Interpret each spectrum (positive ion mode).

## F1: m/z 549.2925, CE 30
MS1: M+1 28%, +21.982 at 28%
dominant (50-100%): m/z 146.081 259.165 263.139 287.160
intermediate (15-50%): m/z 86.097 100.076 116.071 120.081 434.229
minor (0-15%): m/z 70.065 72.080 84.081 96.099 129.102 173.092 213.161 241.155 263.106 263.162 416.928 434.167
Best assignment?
Likely formula C27H40N4O8 ([M+H]+, ion C27H41N4O8+). tR 10.0 min.
Peaks:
  70.065 C4H8N+
  84.081 C5H10N+
  86.097 C5H12N+
  100.076 C5H10NO+
  116.071 C5H10NO2+
  120.081 C8H10N+
  146.081 C6H12NO3+
  259.165 C12H23N2O4+
  263.139 C14H19N2O3+
  287.160 C13H23N2O5+
  434.229 C22H32N3O6+ loss of C5H9NO2

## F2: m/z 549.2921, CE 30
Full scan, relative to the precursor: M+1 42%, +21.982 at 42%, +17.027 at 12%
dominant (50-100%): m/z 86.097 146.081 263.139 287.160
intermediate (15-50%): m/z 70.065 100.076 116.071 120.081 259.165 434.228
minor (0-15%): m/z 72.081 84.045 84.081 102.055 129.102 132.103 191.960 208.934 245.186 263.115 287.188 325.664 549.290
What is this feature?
Likely formula C27H40N4O8 ([M+H]+, ion C27H41N4O8+). tR 9.8 min.
Peaks:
  70.065 C4H8N+
  72.081 C4H10N+
  84.081 C5H10N+
  86.097 C5H12N+
  100.076 C5H10NO+
  102.055 C4H8NO2+
  116.071 C5H10NO2+
  120.081 C8H10N+
  146.081 C6H12NO3+
  245.186 C12H25N2O3+
  259.165 C12H23N2O4+
  263.139 C14H19N2O3+
  287.160 C13H23N2O5+
  434.228 C22H32N3O6+ loss of C5H9NO2
  549.290 precursor

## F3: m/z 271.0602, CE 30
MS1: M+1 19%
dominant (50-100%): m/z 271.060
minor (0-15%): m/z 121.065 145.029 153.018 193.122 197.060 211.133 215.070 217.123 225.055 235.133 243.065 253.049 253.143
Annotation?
Ion formula C15H11O5+; adduct and structure open. Likely class: Isoflavonoids. tR 10.0 min.
Peaks:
  145.029 C9H5O2+ loss of C6H6O3
  153.018 C7H5O4+ loss of C8H6O
  197.060 C13H9O2+ loss of C2H2O3
  215.070 C13H11O3+ loss of C2O2
  225.055 C14H9O3+ loss of CH2O2
  243.065 C14H11O4+ loss of CO
  253.049 C15H9O4+ loss of H2O
  271.060 precursor

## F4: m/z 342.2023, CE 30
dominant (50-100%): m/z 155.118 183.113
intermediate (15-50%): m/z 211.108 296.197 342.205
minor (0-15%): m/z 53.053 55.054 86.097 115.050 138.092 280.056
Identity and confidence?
Ion formula C16H28N3O5+; adduct and structure open. tR 10.2 min.
Peaks:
  86.097 C5H12N+
  115.050 C4H7N2O2+
  155.118 C8H15N2O+ loss of C8H13NO4
  183.113 C9H15N2O2+ loss of C7H13NO3
  211.108 C10H15N2O3+ loss of C6H13NO2
  296.197 C15H26N3O3+ loss of CH2O2
  342.205 precursor

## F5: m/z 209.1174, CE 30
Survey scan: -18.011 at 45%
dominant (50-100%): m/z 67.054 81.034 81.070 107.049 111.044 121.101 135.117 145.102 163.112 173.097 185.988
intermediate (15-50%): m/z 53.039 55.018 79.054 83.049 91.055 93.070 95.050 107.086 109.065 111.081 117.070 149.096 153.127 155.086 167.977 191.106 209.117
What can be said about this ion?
Ion formula C12H17O3+; adduct and structure open. tR 10.3 min.
Peaks:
  53.039 C4H5+ loss of C8H12O3
  55.018 C3H3O+ loss of C9H14O2
  67.054 C5H7+ loss of C7H10O3
  79.054 C6H7+ loss of C6H10O3
  81.034 C5H5O+ loss of C7H12O2
  81.070 C6H9+ loss of C6H8O3
  83.049 C5H7O+ loss of C7H10O2
  91.055 C7H7+ loss of C5H10O3
  93.070 C7H9+ loss of C5H8O3
  95.050 C6H7O+ loss of C6H10O2
  107.049 C7H7O+ loss of C5H10O2
  107.086 C8H11+ loss of C4H6O3
  109.065 C7H9O+ loss of C5H8O2
  111.044 C6H7O2+ loss of C6H10O
  111.081 C7H11O+ loss of C5H6O2
  117.070 C9H9+ loss of C3H8O3
  121.101 C9H13+ loss of C3H4O3
  135.117 C10H15+ loss of C2H2O3
  145.102 C11H13+ loss of CH2O2 + H2O
  149.096 C10H13O+ loss of C2H4O2
  153.127 C10H17O+ loss of C2O2
  155.086 C12H11+ loss of 3 H2O
  163.112 C11H15O+ loss of CH2O2
  173.097 C12H13O+ loss of 2 H2O
  191.106 C12H15O2+ loss of H2O
  209.117 precursor

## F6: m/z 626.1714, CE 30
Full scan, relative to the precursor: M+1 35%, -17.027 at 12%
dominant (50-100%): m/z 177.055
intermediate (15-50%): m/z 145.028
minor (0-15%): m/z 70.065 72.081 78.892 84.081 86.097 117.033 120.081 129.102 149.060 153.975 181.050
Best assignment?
Ion formula C27H32NO16+; adduct and structure open. tR 10.2 min.
Peaks:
  145.028 C9H5O2+
  177.055 C10H9O3+
  181.050 C9H9O4+

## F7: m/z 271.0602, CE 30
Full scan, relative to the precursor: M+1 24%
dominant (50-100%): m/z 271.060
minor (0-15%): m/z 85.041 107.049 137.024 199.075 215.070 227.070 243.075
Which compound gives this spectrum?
Ion formula C15H11O5+; adduct and structure open. tR 10.3 min.
Peaks:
  107.049 C7H7O+ loss of C8H4O4
  137.024 C7H5O3+ loss of C8H6O2
  199.075 C13H11O2+ loss of C2O3
  215.070 C13H11O3+ loss of C2O2
  227.070 C14H11O3+ loss of CO2
  271.060 precursor

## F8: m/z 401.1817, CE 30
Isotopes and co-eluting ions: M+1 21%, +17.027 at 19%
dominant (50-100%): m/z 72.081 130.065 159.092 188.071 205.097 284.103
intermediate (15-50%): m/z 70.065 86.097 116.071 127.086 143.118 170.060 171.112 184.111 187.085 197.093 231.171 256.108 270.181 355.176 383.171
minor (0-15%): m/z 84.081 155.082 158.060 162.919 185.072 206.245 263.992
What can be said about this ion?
Likely formula C20H24N4O5 ([M+H]+, ion C20H25N4O5+). tR 9.9 min.
Peaks:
  70.065 C4H8N+
  72.081 C4H10N+
  84.081 C5H10N+
  86.097 C5H12N+
  116.071 C5H10NO2+
  127.086 C6H11N2O+
  130.065 C9H8N+
  143.118 C7H15N2O+
  155.082 C7H11N2O2+
  158.060 C10H8NO+
  159.092 C10H11N2+
  170.060 C11H8NO+
  171.112 C8H15N2O2+
  184.111 C13H14N+
  185.072 C11H9N2O+
  188.071 C11H10NO2+
  197.093 C9H13N2O3+
  205.097 C11H13N2O2+ loss of C9H12N2O3
  256.108 C14H14N3O2+ loss of C6H11NO3
  284.103 C15H14N3O3+ loss of C5H11NO2
  355.176 C19H23N4O3+ loss of CH2O2
  383.171 C20H23N4O4+ loss of H2O

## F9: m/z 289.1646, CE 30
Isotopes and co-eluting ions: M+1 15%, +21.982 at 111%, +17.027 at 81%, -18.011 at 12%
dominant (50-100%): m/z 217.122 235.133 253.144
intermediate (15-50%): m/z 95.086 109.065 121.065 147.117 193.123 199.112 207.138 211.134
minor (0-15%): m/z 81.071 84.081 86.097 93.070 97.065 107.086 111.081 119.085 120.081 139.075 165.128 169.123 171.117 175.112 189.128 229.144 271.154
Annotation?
Precursor ion composition C14H25O6+; no structure assigned. tR 9.9 min.
Peaks:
  81.071 C6H9+
  93.070 C7H9+ loss of C7H16O6
  95.086 C7H11+ loss of C7H14O6
  97.065 C6H9O+ loss of C8H16O5
  107.086 C8H11+ loss of C6H14O6
  109.065 C7H9O+ loss of C7H16O5
  111.081 C7H11O+ loss of C7H14O5
  119.085 C9H11+ loss of C5H14O6
  121.065 C8H9O+ loss of C6H16O5
  139.075 C8H11O2+ loss of C6H14O4
  147.117 C11H15+ loss of C3H10O6
  165.128 C11H17O+ loss of C3H8O5
  169.123 C10H17O2+ loss of C4H8O4
  171.117 C13H15+ loss of CH10O6
  175.112 C12H15O+ loss of C2H10O5
  189.128 C13H17O+ loss of CH8O5
  193.123 C12H17O2+ loss of C2H8O4
  199.112 C14H15O+ loss of H10O5
  207.138 C13H19O2+ loss of CH6O4
  211.134 C12H19O3+ loss of C2H6O3
  217.122 C14H17O2+ loss of H8O4
  229.144 C12H21O4+ loss of C2H4O2
  235.133 C14H19O3+ loss of 3 H2O
  253.144 C14H21O4+ loss of 2 H2O
  271.154 C14H23O5+ loss of H2O

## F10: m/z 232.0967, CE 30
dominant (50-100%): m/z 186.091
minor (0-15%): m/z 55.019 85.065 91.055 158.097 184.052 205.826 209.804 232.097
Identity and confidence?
Likely formula C13H13NO3 ([M+H]+, ion C13H14NO3+). tR 10.3 min.
Peaks:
  91.055 C7H7+ loss of C6H7NO3
  158.097 C11H12N+ loss of C2H2O3
  186.091 C12H12NO+ loss of CH2O2
  232.097 precursor

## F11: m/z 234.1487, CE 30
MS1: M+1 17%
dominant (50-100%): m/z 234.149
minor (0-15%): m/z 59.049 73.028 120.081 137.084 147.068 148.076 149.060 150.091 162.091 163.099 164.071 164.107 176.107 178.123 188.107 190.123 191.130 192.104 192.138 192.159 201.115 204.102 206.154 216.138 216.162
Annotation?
Ion formula C14H20NO2+; adduct and structure open. tR 10.2 min.
Peaks:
  59.049 C3H7O+ loss of C11H13NO
  120.081 C8H10N+ loss of C6H10O2
  137.084 C8H11NO+•
  148.076 C9H10NO+ loss of C5H10O
  149.060 C9H9O2+ loss of C5H11N
  150.091 C9H12NO+ loss of C5H8O
  162.091 C10H12NO+ loss of C4H8O
  163.099 C10H13NO+•
  164.071 C9H10NO2+ loss of C5H10
  164.107 C10H14NO+ loss of C4H6O
  176.107 C11H14NO+ loss of C3H6O
  178.123 C11H16NO+ loss of C3H4O
  188.107 C12H14NO+ loss of C2H6O
  190.123 C12H16NO+ loss of C2H4O
  192.138 C12H18NO+ loss of C2H2O
  204.102 C12H14NO2+ loss of C2H6
  216.138 C14H18NO+ loss of H2O
  234.149 precursor

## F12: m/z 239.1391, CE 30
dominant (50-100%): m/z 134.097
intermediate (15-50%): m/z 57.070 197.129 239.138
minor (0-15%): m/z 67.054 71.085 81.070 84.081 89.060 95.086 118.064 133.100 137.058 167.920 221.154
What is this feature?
Likely formula C12H18N2O3 ([M+H]+, ion C12H19N2O3+). tR 10.0 min.
Chance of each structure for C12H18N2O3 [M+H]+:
  CC(=O)NC(CCCCn1cccc1)C(=O)O (in silico): 0.20
  not listed: 0.80
Peaks:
  57.070 C4H9+ loss of C8H10N2O3
  67.054 C5H7+ loss of C7H12N2O3
  71.085 C5H11+ loss of C7H8N2O3
  81.070 C6H9+ loss of C6H10N2O3
  84.081 C5H10N+ loss of C7H9NO3
  95.086 C7H11+ loss of C5H8N2O3
  134.097 C9H12N+ loss of C3H7NO3
  197.129 C10H17N2O2+ loss of C2H2O
  239.138 precursor

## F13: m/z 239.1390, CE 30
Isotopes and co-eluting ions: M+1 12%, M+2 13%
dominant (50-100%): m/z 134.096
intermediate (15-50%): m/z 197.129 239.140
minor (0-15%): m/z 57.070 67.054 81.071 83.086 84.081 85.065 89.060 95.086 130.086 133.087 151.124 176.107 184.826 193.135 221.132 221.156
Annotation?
Likely formula C12H18N2O3 ([M+H]+, ion C12H19N2O3+). tR 9.9 min.
Chance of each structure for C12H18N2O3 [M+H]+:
  CC(=O)NC(CCCCn1cccc1)C(=O)O (in silico): 0.13
  CC(=O)c1cccn1CCCCC(N)C(=O)O (in silico): 0.06
  not listed: 0.81
Peaks:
  84.081 C5H10N+ loss of C7H9NO3
  130.086 C6H12NO2+ loss of C6H7NO
  134.096 C9H12N+ loss of C3H7NO3
  197.129 C10H17N2O2+ loss of C2H2O
  239.140 precursor

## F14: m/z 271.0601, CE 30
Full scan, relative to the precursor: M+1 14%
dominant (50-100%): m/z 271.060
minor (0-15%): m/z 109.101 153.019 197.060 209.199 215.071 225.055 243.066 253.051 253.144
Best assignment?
Ion formula C15H11O5+; adduct and structure open. tR 10.1 min.
Peaks:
  153.019 C7H5O4+ loss of C8H6O
  197.060 C13H9O2+ loss of C2H2O3
  215.071 C13H11O3+ loss of C2O2
  225.055 C14H9O3+ loss of CH2O2
  243.066 C14H11O4+ loss of CO
  271.060 precursor

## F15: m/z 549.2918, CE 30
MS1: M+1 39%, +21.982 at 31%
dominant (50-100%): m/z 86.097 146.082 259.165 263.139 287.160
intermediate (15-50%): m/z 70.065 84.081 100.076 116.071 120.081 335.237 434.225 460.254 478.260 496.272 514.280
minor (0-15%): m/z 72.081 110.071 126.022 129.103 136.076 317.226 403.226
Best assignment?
Likely formula C27H40N4O8 ([M+H]+, ion C27H41N4O8+). tR 10.1 min.
Peaks:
  70.065 C4H8N+
  72.081 C4H10N+
  84.081 C5H10N+
  86.097 C5H12N+
  100.076 C5H10NO+
  110.071 C5H8N3+
  116.071 C5H10NO2+
  120.081 C8H10N+
  129.103 C6H13N2O+
  136.076 C8H10NO+
  146.082 C6H12NO3+
  259.165 C12H23N2O4+
  263.139 C14H19N2O3+
  287.160 C13H23N2O5+
  317.226 C24H29+
  335.237 C24H31O+
  460.254 C20H36N4O8+•
  514.280 C27H38N4O6+•

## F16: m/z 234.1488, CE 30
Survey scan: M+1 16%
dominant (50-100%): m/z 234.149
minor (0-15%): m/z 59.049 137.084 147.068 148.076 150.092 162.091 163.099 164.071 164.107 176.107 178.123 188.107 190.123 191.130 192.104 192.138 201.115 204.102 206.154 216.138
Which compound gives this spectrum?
Ion formula C14H20NO2+; adduct and structure open. tR 10.3 min.
Peaks:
  59.049 C3H7O+ loss of C11H13NO
  148.076 C9H10NO+ loss of C5H10O
  150.092 C9H12NO+ loss of C5H8O
  162.091 C10H12NO+ loss of C4H8O
  164.071 C9H10NO2+ loss of C5H10
  164.107 C10H14NO+ loss of C4H6O
  176.107 C11H14NO+ loss of C3H6O
  178.123 C11H16NO+ loss of C3H4O
  188.107 C12H14NO+ loss of C2H6O
  190.123 C12H16NO+ loss of C2H4O
  192.138 C12H18NO+ loss of C2H2O
  204.102 C12H14NO2+ loss of C2H6
  206.154 C13H20NO+ loss of CO
  216.138 C14H18NO+ loss of H2O
  234.149 precursor

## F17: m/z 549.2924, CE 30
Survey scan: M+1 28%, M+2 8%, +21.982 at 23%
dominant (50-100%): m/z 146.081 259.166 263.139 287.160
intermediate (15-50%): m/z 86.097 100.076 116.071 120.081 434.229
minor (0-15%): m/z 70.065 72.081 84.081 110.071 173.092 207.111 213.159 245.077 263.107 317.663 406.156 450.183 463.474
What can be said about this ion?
Likely formula C27H40N4O8 ([M+H]+, ion C27H41N4O8+). Likely class: Carboxylic acids and derivatives. tR 9.9 min.
Peaks:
  70.065 C4H8N+
  72.081 C4H10N+
  86.097 C5H12N+
  100.076 C5H10NO+
  116.071 C5H10NO2+
  120.081 C8H10N+
  146.081 C6H12NO3+
  259.166 C12H23N2O4+
  263.139 C14H19N2O3+
  287.160 C13H23N2O5+
  434.229 C22H32N3O6+ loss of C5H9NO2

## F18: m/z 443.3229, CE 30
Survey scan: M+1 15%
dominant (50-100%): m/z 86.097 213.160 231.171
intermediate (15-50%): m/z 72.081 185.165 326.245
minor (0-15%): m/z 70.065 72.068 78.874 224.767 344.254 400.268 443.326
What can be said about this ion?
Likely formula C22H42N4O5 ([M+H]+, ion C22H43N4O5+). Likely class: Polypeptides. tR 10.2 min.
Chance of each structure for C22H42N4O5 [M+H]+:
  CC(C)CC(NC(=O)C(NC(=O)C(CC(C)C)NC(=O)C(N)C(C)C)C(C)C)C(=O)O: 0.11
  not listed: 0.89
Peaks:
  70.065 C4H8N+
  72.081 C4H10N+
  86.097 C5H12N+
  185.165 C10H21N2O+
  213.160 C11H21N2O2+
  231.171 C11H23N2O3+
  326.245 C17H32N3O3+ loss of C5H11NO2
  344.254 C17H34N3O4+ loss of C5H9NO
  443.326 precursor

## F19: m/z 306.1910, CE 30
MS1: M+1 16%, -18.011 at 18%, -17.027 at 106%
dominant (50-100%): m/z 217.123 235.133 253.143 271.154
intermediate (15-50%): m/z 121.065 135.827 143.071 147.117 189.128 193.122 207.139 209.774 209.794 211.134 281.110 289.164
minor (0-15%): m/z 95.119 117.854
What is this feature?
Ion formula C14H28NO6+; adduct and structure open. tR 9.9 min.
Peaks:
  121.065 C8H9O+ loss of C6H19NO5
  143.071 C7H11O3+ loss of C7H17NO3
  147.117 C11H15+ loss of C3H13NO6
  189.128 C13H17O+ loss of CH11NO5
  193.122 C12H17O2+ loss of C2H11NO4
  211.134 C12H19O3+ loss of C2H9NO3
  217.123 C14H17O2+ loss of H11NO4
  235.133 C14H19O3+ loss of H9NO3
  253.143 C14H21O4+ loss of 2 H2O + NH3
  271.154 C14H23O5+ loss of H2O + NH3
  289.164 C14H25O6+ loss of NH3

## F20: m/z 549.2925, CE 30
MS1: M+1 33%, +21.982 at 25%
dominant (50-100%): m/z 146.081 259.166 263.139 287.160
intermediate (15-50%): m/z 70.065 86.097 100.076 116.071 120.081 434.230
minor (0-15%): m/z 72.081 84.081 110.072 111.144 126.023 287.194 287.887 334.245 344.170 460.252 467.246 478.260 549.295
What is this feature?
Likely formula C27H40N4O8 ([M+H]+, ion C27H41N4O8+). tR 10.1 min.
Peaks:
  70.065 C4H8N+
  72.081 C4H10N+
  84.081 C5H10N+
  86.097 C5H12N+
  100.076 C5H10NO+
  116.071 C5H10NO2+
  120.081 C8H10N+
  146.081 C6H12NO3+
  259.166 C12H23N2O4+
  263.139 C14H19N2O3+
  287.160 C13H23N2O5+
  344.170 C16H26NO7+
  549.295 precursor

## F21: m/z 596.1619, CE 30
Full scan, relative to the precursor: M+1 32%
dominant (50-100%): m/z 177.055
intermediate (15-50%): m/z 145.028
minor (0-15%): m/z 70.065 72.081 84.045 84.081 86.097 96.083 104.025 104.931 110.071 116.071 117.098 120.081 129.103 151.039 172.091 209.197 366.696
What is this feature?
Ion formula C26H30NO15+; adduct and structure open. tR 10.1 min.
Peaks:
  145.028 C9H5O2+
  151.039 C8H7O3+
  177.055 C10H9O3+

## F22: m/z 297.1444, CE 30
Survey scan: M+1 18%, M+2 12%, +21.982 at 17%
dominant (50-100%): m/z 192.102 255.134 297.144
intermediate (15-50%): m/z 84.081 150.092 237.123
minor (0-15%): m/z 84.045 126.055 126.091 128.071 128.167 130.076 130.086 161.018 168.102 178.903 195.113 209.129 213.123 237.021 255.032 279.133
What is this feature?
Likely formula C14H20N2O5 ([M+H]+, ion C14H21N2O5+). tR 9.8 min.
Peaks:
  84.081 C5H10N+
  130.086 C6H12NO2+ loss of C8H9NO3
  150.092 C9H12NO+ loss of C5H9NO4
  192.102 C11H14NO2+ loss of C3H7NO3
  195.113 C10H15N2O2+ loss of C4H6O3
  213.123 C10H17N2O3+ loss of C4H4O2
  237.123 C12H17N2O3+ loss of C2H4O2
  255.134 C12H19N2O4+ loss of C2H2O
  297.144 precursor

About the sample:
Acquired on: Thermo Q Exactive Orbitrap
Sample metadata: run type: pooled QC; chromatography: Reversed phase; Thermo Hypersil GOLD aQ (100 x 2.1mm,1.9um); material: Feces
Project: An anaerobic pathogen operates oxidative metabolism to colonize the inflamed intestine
